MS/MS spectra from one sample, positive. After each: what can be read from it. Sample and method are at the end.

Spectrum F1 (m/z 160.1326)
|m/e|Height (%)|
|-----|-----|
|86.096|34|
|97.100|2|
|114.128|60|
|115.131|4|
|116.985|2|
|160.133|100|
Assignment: Composition C8H18NO2+; not identified further. Likely class: Carboxylic acids and derivatives. Confidence 1.00. tR 1.9 min.
Annotated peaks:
- m/z 86.096 C5H12N+ loss of C3H6O2
- m/z 114.128 C7H16N+ loss of CH2O2
- m/z 160.133 C8H18NO2+ precursor

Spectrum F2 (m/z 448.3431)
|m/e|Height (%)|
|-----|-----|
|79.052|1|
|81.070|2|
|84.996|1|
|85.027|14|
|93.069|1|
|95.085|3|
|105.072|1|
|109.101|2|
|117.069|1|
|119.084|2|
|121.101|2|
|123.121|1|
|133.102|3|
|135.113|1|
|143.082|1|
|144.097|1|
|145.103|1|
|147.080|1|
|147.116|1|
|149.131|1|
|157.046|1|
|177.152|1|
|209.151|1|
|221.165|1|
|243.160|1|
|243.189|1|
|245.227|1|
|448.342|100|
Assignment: Composition C27H46NO4+; not identified further. Likely class: Fatty Acyls. Confidence 1.00. tR 4.4 min.
Annotated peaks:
- m/z 81.070 C6H9+
- m/z 85.027 C4H5O2+
- m/z 93.069 C7H9+
- m/z 95.085 C7H11+
- m/z 109.101 C8H13+
- m/z 117.069 C9H9+
- m/z 119.084 C9H11+
- m/z 121.101 C9H13+
- m/z 147.080 C10H11O+
- m/z 147.116 C11H15+
- m/z 149.131 C11H17+
- m/z 209.151 C13H21O2+
- m/z 243.160 C13H23O4+
- m/z 245.227 C18H29+
- m/z 448.342 C27H46NO4+ precursor

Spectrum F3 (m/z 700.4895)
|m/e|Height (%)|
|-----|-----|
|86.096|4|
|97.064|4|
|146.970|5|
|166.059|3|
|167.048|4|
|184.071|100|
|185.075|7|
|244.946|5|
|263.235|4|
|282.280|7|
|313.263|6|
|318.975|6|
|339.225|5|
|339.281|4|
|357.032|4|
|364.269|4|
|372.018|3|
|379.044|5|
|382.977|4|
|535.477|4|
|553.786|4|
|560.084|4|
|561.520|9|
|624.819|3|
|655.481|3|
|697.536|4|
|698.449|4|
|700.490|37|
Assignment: Fragments are those of a phosphatidylcholine. Mass fits PC 30:3, C38H70NO8P, as [M+H]+. tR 9.1 min.
Annotated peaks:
- m/z 167.048 C12H7O+
- m/z 184.071 C9H12O4+•
- m/z 282.280 C18H36NO+
- m/z 561.520 C37H69O3+
- m/z 700.490 C38H71NO8P+ precursor

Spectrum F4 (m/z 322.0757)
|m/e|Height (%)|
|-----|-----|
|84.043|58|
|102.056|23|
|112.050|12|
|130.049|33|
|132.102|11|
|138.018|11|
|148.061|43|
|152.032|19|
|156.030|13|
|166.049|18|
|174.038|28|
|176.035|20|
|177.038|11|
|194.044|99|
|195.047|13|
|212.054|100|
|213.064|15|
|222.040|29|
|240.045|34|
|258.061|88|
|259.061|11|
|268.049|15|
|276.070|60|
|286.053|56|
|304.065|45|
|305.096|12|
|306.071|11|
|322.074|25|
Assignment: Ion C11H16NO10+, likely [M+H]+ of C11H15NO10; structure open. Likely class: Carboxylic acids and derivatives. Confidence 0.96. tR 0.4 min.
Annotated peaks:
- m/z 84.043 C4H6NO+
- m/z 130.049 C5H8NO3+
- m/z 138.018 C6H4NO3+
- m/z 148.061 C5H10NO4+
- m/z 166.049 C8H8NO3+
- m/z 177.038 C6H9O6+
- m/z 194.044 C9H8NO4+
- m/z 212.054 C9H10NO5+
- m/z 222.040 C10H8NO5+
- m/z 258.061 C10H12NO7+ loss of CH2O2 + H2O
- m/z 276.070 C10H14NO8+ loss of CH2O2
- m/z 286.053 C11H12NO8+ loss of 2 H2O
- m/z 304.065 C11H14NO9+ loss of H2O
- m/z 322.074 C11H16NO10+ precursor
Possible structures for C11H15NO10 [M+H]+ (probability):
- O=C(O)CCC(NC(=O)CC(O)(CC(=O)O)C(=O)O)C(=O)O: 0.37
- O=C(O)CCC(NC(=O)C(O)(CC(=O)O)CC(=O)O)C(=O)O: 0.11
- NC(CCC(=O)O)C(=O)OC(CC(=O)O)(CC(=O)O)C(=O)O: 0.06
- none of these: 0.46

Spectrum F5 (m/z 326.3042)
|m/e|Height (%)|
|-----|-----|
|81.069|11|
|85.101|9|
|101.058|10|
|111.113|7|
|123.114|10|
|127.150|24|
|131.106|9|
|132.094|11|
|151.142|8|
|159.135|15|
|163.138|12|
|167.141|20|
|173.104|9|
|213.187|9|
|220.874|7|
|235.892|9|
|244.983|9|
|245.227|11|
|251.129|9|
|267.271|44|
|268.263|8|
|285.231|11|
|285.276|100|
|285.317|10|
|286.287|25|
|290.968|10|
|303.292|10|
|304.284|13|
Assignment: Composition C20H40NO2+; not identified further. Confidence 0.97. tR 9.0 min.
Annotated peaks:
- m/z 81.069 C6H9+
- m/z 85.101 C6H13+
- m/z 101.058 C5H9O2+
- m/z 131.106 C7H15O2+
- m/z 132.094 C10H12+•
- m/z 167.141 C11H19O+
- m/z 268.263 C17H34NO+ loss of C3H6O
- m/z 285.276 C18H37O2+ loss of C2H3N
Possible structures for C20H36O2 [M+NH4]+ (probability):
- Sclareol, C=CC(C)(O)CCC1C(C)(O)CCC2C(C)(C)CCCC21C: 0.22
- none of these: 0.78

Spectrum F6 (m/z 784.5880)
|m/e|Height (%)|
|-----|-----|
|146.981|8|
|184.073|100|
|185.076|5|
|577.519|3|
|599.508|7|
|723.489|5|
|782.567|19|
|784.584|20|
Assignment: Ion C44H83NO8P+, likely [M+H]+ of C44H82NO8P; structure open. Likely class: Glycerophospholipids. Confidence 0.97. tR 9.7 min.
Annotated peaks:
- m/z 184.073 C5H15NO4P+
- m/z 784.584 C44H83NO8P+ precursor

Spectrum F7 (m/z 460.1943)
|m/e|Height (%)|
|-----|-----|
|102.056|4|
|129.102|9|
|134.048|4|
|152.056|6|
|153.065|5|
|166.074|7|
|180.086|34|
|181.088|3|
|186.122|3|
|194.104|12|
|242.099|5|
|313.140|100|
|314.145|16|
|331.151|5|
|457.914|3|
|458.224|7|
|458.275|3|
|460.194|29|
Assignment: 5-methyltetrahydrofolic acid, CN1c2c(nc(N)[nH]c2=O)NCC1CNc1ccc(C(=O)NC(CCC(=O)O)C(=O)O)cc1 or a close isomer (C20H25N7O6, [M+H]+). Likely class: Pteridines and derivatives. Confidence 0.94. tR 1.7 min.
Annotated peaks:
- m/z 129.102 C6H13N2O+
- m/z 153.065 C7H9N2O2+
- m/z 194.104 C8H12N5O+
- m/z 242.099 C7H12N7O3+
- m/z 331.151 C15H19N6O3+
- m/z 460.194 C20H26N7O6+ precursor
Possible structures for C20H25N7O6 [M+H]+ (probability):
- 5-methyltetrahydrofolic acid, CN1c2c(nc(N)[nH]c2=O)NCC1CNc1ccc(C(=O)NC(CCC(=O)O)C(=O)O)cc1: 0.46
- none of these: 0.54

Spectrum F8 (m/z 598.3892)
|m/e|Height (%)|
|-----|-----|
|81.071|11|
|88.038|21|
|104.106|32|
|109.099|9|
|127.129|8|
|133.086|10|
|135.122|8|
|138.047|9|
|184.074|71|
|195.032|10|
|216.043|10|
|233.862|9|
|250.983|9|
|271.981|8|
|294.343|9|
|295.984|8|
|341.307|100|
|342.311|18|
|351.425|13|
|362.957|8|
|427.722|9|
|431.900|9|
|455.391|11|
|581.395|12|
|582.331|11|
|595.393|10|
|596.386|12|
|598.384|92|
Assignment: Level 3: LPC 24:5 | C32H56NO7P | [M+H]+. tR 5.2 min.
Annotated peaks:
- m/z 88.038 C3H6NO2+
- m/z 104.106 C5H14NO+
- m/z 184.074 C12H10NO+
- m/z 341.307 C24H39N+•
- m/z 598.384 C32H57NO7P+ precursor

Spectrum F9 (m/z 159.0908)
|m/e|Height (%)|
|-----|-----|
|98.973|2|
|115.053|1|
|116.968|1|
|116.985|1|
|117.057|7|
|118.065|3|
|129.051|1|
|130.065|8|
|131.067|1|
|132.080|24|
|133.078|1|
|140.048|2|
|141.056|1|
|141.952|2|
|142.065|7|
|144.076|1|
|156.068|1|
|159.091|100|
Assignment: Ion C10H11N2+, likely [M+H]+ of C10H10N2; structure open. Confidence 0.95. tR 1.7 min.
Annotated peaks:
- m/z 117.057 C8H7N+•
- m/z 118.065 C8H8N+ loss of C2H3N
- m/z 130.065 C9H8N+ loss of CH3N
- m/z 132.080 C9H10N+ loss of HCN
- m/z 142.065 C10H8N+ loss of NH3
- m/z 159.091 C10H11N2+ precursor
Possible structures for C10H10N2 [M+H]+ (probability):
- 1,2,3,4-tetrahydropyrrolo[2,3-b]indole, c1ccc2c3c([nH]c2c1)NCC3: 0.29
- 4-(1H-pyridin-4-ylidene)-1H-pyridine, C1=CC(=C2C=CNC=C2)C=CN1: 0.07
- 3-(aziridin-2-yl)-1H-indole, c1ccc2c(C3CN3)c[nH]c2c1: 0.05
- 1,2,3,4-tetrahydropyrrolo[3,4-b]indole, c1ccc2c3c([nH]c2c1)CNC3: 0.05
- 2-(1H-indol-3-yl)ethanimine, N=CCc1c[nH]c2ccccc12: 0.04
- none of these: 0.50

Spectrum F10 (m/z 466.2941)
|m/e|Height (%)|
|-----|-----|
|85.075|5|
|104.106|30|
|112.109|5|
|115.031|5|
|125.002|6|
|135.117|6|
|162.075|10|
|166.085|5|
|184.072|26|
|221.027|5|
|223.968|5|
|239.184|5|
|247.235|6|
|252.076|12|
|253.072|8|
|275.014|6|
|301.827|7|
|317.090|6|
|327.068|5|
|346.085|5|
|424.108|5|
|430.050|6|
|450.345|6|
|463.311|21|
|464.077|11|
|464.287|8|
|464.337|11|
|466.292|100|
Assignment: lysophosphatidylcholine; LPC 14:1; C22H44NO7P; [M+H]+. The chain is known only by its carbons and double bonds. tR 3.3 min.
Annotated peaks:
- m/z 104.106 C5H14NO+
- m/z 135.117 C10H15+
- m/z 162.075 C6H12NO4+
- m/z 166.085 C9H12NO2+
- m/z 184.072 C5H15NO4P+
- m/z 252.076 C12H15NO3P+
- m/z 466.292 C22H45NO7P+ precursor

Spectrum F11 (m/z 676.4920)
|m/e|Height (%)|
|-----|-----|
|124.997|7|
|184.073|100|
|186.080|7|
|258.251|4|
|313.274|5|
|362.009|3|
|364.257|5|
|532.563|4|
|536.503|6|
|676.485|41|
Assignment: phosphatidylcholine; PC 28:1; C36H70NO8P; [M+H]+. tR 9.2 min.
Annotated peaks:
- m/z 184.073 C5H15NO4P+
- m/z 313.274 C19H37O3+
- m/z 536.503 C34H66NO3+
- m/z 676.485 C36H71NO8P+ precursor

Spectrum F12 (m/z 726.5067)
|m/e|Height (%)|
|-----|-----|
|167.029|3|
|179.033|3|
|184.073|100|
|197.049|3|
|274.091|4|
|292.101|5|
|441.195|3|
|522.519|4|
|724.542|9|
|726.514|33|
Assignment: phosphatidylcholine; PC 32:4; C40H72NO8P; [M+H]+. Only the total of carbons and double bonds is known. tR 9.3 min.
Annotated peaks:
- m/z 184.073 C5H15NO4P+

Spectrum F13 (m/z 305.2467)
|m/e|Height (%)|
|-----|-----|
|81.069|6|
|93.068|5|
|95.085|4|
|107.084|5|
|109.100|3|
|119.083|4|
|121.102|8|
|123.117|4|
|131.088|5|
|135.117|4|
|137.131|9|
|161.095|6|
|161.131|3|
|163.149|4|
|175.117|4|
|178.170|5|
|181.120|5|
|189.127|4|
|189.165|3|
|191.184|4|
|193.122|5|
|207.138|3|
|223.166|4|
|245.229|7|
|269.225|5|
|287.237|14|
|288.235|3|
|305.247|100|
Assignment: Composition C20H33O2+; not identified further. Confidence 1.00. tR 6.9 min.
Annotated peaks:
- m/z 81.069 C6H9+
- m/z 95.085 C7H11+
- m/z 109.100 C8H13+
- m/z 123.117 C9H15+
- m/z 135.117 C10H15+
- m/z 137.131 C10H17+
- m/z 161.095 C11H13O+
- m/z 161.131 C12H17+
- m/z 189.127 C13H17O+
- m/z 193.122 C12H17O2+
- m/z 207.138 C13H19O2+ loss of C7H14
- m/z 269.225 C20H29+ loss of 2 H2O
- m/z 287.237 C20H31O+ loss of H2O
- m/z 305.247 C20H33O2+ precursor

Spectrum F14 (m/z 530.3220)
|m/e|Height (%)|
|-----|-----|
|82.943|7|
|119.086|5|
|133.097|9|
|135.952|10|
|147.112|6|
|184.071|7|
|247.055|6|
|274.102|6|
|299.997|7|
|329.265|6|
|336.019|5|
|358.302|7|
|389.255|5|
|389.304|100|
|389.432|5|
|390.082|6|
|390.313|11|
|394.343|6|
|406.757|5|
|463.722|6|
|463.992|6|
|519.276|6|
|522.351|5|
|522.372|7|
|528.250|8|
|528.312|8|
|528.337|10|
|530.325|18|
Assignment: Composition C27H49NO7P+; not identified further. Likely class: Glycerophospholipids. Confidence 0.93. tR 4.6 min.
Annotated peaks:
- m/z 119.086 C9H11+
- m/z 274.102 C8H21NO7P+
- m/z 329.265 C19H37O4+
- m/z 389.304 C25H41O3+
- m/z 390.313 C21H45NO3P+
- m/z 530.325 C27H49NO7P+ precursor

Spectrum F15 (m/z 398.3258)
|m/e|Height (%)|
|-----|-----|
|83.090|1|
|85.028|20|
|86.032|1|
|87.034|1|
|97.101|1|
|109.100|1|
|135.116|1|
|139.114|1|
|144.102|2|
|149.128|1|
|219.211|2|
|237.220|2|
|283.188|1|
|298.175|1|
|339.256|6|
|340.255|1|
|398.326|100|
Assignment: Ion C23H44NO4+, likely [M]+ of C23H44NO4; structure open. Likely class: Fatty Acyls. Confidence 0.97. tR 4.1 min.
Annotated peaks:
- m/z 85.028 C4H5O2+
- m/z 144.102 C7H14NO2+
- m/z 219.211 C16H27+
- m/z 237.220 C16H29O+
- m/z 398.326 C23H44NO4+ precursor

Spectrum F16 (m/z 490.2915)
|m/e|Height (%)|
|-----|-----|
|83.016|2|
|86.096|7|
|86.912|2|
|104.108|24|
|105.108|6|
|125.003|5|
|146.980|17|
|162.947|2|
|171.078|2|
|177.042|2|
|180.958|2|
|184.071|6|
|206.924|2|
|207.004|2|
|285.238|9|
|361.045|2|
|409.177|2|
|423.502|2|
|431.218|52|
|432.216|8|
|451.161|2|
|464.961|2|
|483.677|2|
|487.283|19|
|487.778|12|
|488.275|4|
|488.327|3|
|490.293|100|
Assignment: [M+Na]+ of LPC 14:0, C22H46NO7P. Confidence 0.96. tR 3.6 min.
Annotated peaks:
- m/z 86.096 C5H12N+
- m/z 146.980 C2H5NaO4P+
- m/z 431.218 C19H37NaO7P+ loss of C3H9N
- m/z 490.293 C22H46NNaO7P+ precursor

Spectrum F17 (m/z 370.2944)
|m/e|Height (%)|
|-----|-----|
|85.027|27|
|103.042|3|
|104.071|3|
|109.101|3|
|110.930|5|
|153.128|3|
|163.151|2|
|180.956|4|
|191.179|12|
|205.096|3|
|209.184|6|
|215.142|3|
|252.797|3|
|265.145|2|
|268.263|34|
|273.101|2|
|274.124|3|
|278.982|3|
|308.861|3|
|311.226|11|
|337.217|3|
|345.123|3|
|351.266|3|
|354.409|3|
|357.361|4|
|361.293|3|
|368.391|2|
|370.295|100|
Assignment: Composition C21H40NO4+; not identified further. Confidence 0.93. tR 3.5 min.
Annotated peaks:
- m/z 85.027 C4H5O2+
- m/z 109.101 C8H13+
- m/z 191.179 C14H23+
- m/z 268.263 C17H34NO+
- m/z 370.295 C21H40NO4+ precursor

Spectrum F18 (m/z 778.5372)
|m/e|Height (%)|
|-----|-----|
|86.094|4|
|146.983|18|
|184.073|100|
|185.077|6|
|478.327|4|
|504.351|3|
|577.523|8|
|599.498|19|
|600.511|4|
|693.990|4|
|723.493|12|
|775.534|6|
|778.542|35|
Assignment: Ion C44H77NO8P+, likely [M+H]+ of C44H76NO8P; structure open. Likely class: Glycerophospholipids. Confidence 0.90. tR 10.0 min.
Annotated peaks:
- m/z 146.983 C4H4O4P+
- m/z 184.073 C5H15NO4P+
- m/z 599.498 C39H67O4+
- m/z 723.493 C41H72O8P+ loss of C3H5N
- m/z 778.542 C44H77NO8P+ precursor

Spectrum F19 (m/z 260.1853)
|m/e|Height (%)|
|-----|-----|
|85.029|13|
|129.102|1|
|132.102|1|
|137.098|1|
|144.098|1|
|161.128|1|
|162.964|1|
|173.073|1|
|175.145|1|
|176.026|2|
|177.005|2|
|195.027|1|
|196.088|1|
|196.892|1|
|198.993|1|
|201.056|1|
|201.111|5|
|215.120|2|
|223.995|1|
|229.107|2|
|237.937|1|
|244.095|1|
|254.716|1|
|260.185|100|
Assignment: Composition C13H26NO4+; not identified further. Confidence 0.96. tR 2.1 min.
Annotated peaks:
- m/z 85.029 C4H5O2+
- m/z 132.102 C6H14NO2+
- m/z 201.111 C10H17O4+ loss of C3H9N
- m/z 260.185 C13H26NO4+ precursor

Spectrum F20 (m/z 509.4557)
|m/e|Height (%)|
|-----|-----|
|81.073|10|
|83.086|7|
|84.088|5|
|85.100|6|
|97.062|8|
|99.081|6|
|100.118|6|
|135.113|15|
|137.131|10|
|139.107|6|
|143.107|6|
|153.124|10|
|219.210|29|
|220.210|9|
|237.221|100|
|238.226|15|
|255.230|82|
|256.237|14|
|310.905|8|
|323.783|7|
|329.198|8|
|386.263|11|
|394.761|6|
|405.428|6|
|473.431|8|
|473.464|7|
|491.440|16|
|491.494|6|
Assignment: Composition C32H61O4+; not identified further. Confidence 0.96. tR 6.7 min.
Annotated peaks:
- m/z 83.086 C6H11+
- m/z 85.100 C6H13+
- m/z 99.081 C6H11O+
- m/z 137.131 C10H17+
- m/z 219.210 C16H27+
- m/z 237.221 C16H29O+
- m/z 255.230 C16H31O2+
- m/z 473.431 C32H57O2+ loss of 2 H2O

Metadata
Source: Mus musculus
Mass spectrometer: maXis
Project: CalTech murine model autism study
